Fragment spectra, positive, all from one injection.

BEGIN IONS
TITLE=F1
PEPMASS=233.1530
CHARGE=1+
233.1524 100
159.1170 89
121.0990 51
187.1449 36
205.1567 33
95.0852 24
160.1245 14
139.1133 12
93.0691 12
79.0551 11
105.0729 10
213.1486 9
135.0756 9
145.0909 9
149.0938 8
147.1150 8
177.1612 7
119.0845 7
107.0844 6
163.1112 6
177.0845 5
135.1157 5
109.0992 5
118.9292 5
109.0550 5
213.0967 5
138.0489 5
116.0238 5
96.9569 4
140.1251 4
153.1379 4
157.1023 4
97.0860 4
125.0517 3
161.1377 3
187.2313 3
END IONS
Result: Composition C15H21O2+; not identified further. (p = 1.00). Retention time: 2.4 min.
Peak assignments: 79.0551 C6H7+; 93.0691 C7H9+; 95.0852 C7H11+; 107.0844 C8H11+; 119.0845 C9H11+; 135.1157 C10H15+ (loss of C5H6O2); 157.1023 C12H13+ (loss of C3H8O2); 159.1170 C12H15+ (loss of C3H6O2); 160.1245 C12H16+•; 163.1112 C11H15O+ (loss of C4H6O); 233.1524 C15H21O2+ (precursor)

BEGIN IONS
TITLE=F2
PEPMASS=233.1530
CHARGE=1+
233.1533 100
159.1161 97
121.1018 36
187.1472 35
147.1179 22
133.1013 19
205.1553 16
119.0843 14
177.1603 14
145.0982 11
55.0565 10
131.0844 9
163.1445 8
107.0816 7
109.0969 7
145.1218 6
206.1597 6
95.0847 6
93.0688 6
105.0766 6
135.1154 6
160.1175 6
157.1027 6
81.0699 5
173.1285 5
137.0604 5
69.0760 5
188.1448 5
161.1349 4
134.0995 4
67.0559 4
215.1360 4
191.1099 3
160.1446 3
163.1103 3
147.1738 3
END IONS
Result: Composition C15H21O2+; not identified further. (p = 1.00). Retention time: 2.4 min.
Peak assignments: 81.0699 C6H9+; 93.0688 C7H9+; 95.0847 C7H11+; 119.0843 C9H11+; 121.1018 C9H13+; 131.0844 C10H11+; 133.1013 C10H13+; 137.0604 C8H9O2+ (loss of C7H12); 145.1218 C8H17O2+ (loss of C7H4); 147.1179 C11H15+ (loss of C4H6O2); 159.1161 C12H15+ (loss of C3H6O2); 187.1472 C14H19+ (loss of CH2O2); 233.1533 C15H21O2+ (precursor)

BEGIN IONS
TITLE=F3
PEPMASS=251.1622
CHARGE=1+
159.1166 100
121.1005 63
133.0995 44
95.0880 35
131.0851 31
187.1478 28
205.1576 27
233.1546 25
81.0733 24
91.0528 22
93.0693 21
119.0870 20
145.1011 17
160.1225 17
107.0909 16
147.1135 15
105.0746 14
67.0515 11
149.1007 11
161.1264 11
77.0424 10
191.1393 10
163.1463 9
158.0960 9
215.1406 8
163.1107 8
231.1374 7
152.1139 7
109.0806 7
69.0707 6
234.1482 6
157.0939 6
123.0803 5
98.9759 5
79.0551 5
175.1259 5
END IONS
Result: Composition C15H23O3+; not identified further. (p = 0.92). Retention time: 2.5 min.
Peak assignments: 69.0707 C5H9+; 79.0551 C6H7+; 93.0693 C7H9+; 121.1005 C9H13+; 123.0803 C8H11O+; 131.0851 C10H11+; 145.1011 C11H13+; 159.1166 C12H15+ (loss of C3H8O3); 163.1107 C11H15O+ (loss of C4H8O2); 187.1478 C14H19+ (loss of CH2O2 + H2O); 205.1576 C14H21O+ (loss of CH2O2); 233.1546 C15H21O2+ (loss of H2O)

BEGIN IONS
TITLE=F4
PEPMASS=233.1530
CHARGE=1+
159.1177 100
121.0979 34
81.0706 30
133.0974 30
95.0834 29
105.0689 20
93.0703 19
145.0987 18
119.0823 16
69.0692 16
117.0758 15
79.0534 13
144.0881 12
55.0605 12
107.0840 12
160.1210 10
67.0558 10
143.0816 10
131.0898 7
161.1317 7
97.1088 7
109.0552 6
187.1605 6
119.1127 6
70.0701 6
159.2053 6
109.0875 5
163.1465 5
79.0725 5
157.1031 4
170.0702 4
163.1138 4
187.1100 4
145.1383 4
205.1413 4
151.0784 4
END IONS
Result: Composition C15H21O2+; not identified further. (p = 1.00). Retention time: 2.7 min.
Candidates for C15H20O2 [M+H]+, with the chance of each: 0.07 Atractylenolide II, C=C1CCCC2(C)CC3OC(=O)C(C)=C3CC12; 0.03 C=C1C(=O)OC2CC3(C)CCCC(=C)C3CC12; 0.90 none of these
Peak assignments: 69.0692 C5H9+; 79.0534 C6H7+; 81.0706 C6H9+; 93.0703 C7H9+; 105.0689 C8H9+; 159.1177 C12H15+ (loss of C3H6O2); 161.1317 C12H17+ (loss of C3H4O2)

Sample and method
Organism: Sarcandra glabra
Instrument: 6520B Q-TOF LC/MS
Preparation in this study: Purified compound standards analysed by LC-MS/MS on an Agilent 6520B Q-TOF in positive ion mode.
Study design: Library of MS/MS spectra of lindenane sesquiterpenoid standards isolated from Sarcandra glabra. Each run is a single purified compound, so there is no comparative experimental design.
Material: lindenane sesquiterpenoid standard, formula C32H36O8
Run type: standard
Data set: Lindenane sesquiterpenoids from Sarcandra glabra
